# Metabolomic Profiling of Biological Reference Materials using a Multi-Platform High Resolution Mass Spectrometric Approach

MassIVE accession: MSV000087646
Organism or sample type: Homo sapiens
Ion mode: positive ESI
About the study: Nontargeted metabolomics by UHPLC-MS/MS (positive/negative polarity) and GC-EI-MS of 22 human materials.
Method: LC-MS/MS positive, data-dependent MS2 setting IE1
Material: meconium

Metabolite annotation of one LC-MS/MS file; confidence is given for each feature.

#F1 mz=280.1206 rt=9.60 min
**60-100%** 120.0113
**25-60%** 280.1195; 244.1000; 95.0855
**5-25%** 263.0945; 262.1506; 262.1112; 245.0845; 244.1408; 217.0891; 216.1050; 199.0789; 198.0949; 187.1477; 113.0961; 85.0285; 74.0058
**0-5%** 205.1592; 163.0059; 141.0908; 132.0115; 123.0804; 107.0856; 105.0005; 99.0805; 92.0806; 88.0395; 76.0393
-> C11H22NO5S+; most likely C11H21NO5S as [M+H]+. No structure assigned. Class: Carboxylic acids and derivatives.
Ranked candidates for C11H21NO5S [M+H]+: CCCCCC(O)C(SCC(N)C(=O)O)C(=O)O (in silico), p=15%; something else, p=85%

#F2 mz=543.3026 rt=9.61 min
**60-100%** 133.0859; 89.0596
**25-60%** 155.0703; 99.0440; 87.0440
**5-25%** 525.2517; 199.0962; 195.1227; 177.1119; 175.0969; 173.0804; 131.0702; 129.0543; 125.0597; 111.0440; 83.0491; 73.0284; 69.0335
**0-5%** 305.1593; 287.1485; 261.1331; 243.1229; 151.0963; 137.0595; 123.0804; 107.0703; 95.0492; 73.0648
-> C24H47O13+; most likely C24H46O13 as [M+H]+. No structure assigned.
Ranked candidates for C24H46O13 [M+H]+: OCCOCCOCCOCCOCCOC1COC2C(OCCOCCOCCOCCO)COC12 (in silico), p=9%; O=C(O)CCCCC(=O)OCCOCCOCCOCCOCCOCCOCCOCCOCCO, p=4%; something else, p=87%

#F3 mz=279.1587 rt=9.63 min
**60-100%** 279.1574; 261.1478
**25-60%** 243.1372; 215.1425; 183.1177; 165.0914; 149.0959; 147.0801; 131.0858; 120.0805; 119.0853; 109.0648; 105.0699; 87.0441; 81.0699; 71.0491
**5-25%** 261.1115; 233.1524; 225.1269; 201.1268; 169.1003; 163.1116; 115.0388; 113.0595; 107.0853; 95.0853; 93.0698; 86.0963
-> Formula only (level 4): ion C16H23O4+; adduct uncertain.

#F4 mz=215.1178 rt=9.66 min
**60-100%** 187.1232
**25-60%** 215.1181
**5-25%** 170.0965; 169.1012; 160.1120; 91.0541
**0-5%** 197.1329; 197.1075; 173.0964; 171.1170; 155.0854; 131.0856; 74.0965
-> Ion formula C13H15N2O+; adduct and structure open.

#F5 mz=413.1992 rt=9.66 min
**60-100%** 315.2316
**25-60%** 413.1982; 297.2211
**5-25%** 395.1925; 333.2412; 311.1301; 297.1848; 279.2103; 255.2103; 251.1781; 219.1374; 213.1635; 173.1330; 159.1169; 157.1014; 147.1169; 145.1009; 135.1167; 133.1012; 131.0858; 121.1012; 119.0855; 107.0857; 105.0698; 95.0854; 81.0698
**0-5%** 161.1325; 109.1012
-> Tentative composition C21H33O6S+.

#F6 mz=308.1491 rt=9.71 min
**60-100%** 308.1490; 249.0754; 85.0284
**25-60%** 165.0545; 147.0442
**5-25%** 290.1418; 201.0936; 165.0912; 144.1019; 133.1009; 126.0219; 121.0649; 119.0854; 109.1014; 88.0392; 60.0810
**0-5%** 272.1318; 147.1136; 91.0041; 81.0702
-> Level 3: related to the [M]+ ion of Benzoyl-carnitine, C[N+](C)(C)CC(CC(=O)O)OC(=O)c1ccccc1, with +C2H2O (+42.0106 Da). That gives C16H22NO5+. Treat the relationship as a lead only.

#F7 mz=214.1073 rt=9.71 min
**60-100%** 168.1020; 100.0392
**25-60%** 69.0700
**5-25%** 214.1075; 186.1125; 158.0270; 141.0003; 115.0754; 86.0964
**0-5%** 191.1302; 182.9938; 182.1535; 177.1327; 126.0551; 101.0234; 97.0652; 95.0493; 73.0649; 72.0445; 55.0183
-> Ion formula C10H16NO4+; adduct and structure open. Class: Carboxylic acids and derivatives.

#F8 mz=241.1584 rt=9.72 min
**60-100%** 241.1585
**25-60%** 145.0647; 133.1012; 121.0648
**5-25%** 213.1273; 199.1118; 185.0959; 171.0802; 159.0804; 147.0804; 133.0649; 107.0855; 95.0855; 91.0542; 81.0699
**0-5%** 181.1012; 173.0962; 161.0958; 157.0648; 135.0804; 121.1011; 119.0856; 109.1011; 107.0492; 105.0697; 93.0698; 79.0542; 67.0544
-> Ion formula C17H21O+; adduct and structure open.

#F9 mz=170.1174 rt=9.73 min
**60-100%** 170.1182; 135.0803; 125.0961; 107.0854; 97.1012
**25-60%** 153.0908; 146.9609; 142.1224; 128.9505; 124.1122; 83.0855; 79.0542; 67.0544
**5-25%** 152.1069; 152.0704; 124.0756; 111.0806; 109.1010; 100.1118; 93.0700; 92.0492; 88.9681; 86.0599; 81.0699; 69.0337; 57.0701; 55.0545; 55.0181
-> Ion formula C9H16NO2+; adduct and structure open.
Ranked candidates for C9H17NO3 [M+H-H2O]+: 9-amino-9-oxononanoic acid, NC(=O)CCCCCCCC(=O)O, p=10%; something else, p=90%

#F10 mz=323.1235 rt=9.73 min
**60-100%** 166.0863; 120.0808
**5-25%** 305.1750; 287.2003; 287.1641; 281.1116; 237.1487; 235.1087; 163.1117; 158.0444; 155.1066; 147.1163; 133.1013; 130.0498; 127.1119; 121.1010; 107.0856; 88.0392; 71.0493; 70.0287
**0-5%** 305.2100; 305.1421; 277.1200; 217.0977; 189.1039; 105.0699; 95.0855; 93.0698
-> C15H19N2O6+; most likely C15H18N2O6 as [M+H]+. No structure assigned. Class: Carboxylic acids and derivatives.
Ranked candidates for C15H18N2O6 [M+H]+: CC(=O)NC(CC(=O)O)C(=O)NC(Cc1ccccc1)C(=O)O (in silico), p=15%; CC(=O)NC(Cc1ccccc1)C(=O)NC(CC(=O)O)C(=O)O, p=3%; something else, p=82%

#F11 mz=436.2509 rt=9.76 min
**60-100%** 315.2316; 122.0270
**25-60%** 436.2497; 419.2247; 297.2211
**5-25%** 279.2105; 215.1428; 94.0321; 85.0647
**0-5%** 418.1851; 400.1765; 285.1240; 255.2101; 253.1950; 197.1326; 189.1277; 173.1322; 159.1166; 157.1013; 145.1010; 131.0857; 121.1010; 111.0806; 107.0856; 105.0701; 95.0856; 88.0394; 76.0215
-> Ion formula C24H38NO4S+; adduct and structure open. Class: Steroids and steroid derivatives.

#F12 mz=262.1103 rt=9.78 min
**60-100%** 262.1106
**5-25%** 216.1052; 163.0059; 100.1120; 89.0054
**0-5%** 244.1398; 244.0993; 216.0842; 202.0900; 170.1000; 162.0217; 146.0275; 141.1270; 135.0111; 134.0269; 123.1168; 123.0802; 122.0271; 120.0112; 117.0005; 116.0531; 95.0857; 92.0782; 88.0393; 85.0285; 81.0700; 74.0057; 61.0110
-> C11H20NO4S+; most likely C11H19NO4S as [M+H]+. No structure assigned.

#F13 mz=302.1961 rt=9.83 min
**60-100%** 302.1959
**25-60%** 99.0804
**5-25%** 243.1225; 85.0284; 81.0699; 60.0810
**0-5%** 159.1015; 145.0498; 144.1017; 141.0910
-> C15H28NO5+; most likely C15H27NO5 as [M+H]+. No structure assigned.
Ranked candidates for C15H27NO5 [M+H]+: CC1CCCC(CC(=O)OC(CC(=O)[O-])C[N+](C)(C)C)O1 (in silico), p=12%; CCC1CCC(CC(=O)OC(CC(=O)[O-])C[N+](C)(C)C)O1 (in silico), p=3%; something else, p=85%

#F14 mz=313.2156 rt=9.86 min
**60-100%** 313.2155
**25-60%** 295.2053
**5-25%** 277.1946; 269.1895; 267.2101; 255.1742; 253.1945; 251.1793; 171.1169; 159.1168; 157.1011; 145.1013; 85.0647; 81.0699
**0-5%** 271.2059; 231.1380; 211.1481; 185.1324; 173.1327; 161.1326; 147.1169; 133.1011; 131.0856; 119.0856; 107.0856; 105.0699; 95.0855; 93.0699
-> Ion formula C21H29O2+; adduct and structure open.

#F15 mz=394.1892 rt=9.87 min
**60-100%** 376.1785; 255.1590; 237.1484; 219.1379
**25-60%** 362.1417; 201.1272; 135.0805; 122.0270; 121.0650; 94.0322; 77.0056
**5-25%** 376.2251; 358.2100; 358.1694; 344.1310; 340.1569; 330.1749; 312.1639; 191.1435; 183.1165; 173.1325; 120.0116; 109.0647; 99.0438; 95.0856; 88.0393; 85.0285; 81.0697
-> C17H32NO7S+; most likely C17H31NO7S as [M+H]+. No structure assigned.

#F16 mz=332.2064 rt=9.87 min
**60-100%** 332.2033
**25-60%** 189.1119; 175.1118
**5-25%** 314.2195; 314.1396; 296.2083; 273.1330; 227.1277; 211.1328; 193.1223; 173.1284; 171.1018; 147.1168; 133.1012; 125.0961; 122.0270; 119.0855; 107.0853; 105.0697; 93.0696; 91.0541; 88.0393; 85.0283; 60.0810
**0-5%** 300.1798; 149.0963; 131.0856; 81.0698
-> Level 3: CAR 9:1;O2 | C16H29NO6 | [M+H]+.

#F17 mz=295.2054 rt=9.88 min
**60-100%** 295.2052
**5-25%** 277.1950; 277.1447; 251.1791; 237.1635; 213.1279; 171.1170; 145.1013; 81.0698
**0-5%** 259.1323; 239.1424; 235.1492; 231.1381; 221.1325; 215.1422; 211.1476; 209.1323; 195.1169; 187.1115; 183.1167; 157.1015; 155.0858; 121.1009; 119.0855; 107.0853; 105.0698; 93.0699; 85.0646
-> Ion formula C21H27O+; adduct and structure open. Class: Steroids and steroid derivatives. May be an in-source fragment of F14.

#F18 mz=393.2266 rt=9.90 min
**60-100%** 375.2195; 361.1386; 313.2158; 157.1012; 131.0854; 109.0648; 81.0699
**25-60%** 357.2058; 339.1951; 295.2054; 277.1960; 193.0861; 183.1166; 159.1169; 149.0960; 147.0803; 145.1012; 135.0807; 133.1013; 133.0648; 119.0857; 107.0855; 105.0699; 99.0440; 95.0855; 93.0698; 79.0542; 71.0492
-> Ion formula C22H33O6+; adduct and structure open.

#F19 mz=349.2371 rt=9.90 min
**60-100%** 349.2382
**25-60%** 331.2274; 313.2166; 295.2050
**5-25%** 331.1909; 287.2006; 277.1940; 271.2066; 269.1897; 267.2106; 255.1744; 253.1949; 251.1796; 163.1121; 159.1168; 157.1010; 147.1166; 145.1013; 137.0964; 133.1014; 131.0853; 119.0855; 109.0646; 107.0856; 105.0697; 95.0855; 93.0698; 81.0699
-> Ion formula C21H33O4+; adduct and structure open. Class: Steroids and steroid derivatives.

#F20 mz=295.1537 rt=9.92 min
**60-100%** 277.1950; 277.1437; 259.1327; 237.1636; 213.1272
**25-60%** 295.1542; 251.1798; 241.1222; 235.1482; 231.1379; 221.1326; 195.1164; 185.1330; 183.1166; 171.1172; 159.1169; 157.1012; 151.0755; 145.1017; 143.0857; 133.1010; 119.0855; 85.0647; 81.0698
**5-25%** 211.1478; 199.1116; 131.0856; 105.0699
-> Ion formula C16H23O5+; adduct and structure open.

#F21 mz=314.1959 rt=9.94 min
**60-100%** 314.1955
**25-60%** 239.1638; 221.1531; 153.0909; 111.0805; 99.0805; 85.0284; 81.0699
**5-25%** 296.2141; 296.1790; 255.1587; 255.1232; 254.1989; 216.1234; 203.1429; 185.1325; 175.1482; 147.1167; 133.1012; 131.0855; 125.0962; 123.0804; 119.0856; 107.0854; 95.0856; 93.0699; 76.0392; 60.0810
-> Fragments are those of a acylcarnitine. Mass fits CAR 9:2;O, C16H27NO5, as [M+H]+.

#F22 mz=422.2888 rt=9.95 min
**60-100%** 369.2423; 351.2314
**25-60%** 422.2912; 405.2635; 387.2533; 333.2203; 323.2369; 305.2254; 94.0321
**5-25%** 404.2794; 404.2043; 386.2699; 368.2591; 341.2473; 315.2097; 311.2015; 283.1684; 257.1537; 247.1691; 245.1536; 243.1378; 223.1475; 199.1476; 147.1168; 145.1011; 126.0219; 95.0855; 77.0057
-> Ion formula C24H40NO5+; adduct and structure open. Class: Steroids and steroid derivatives.
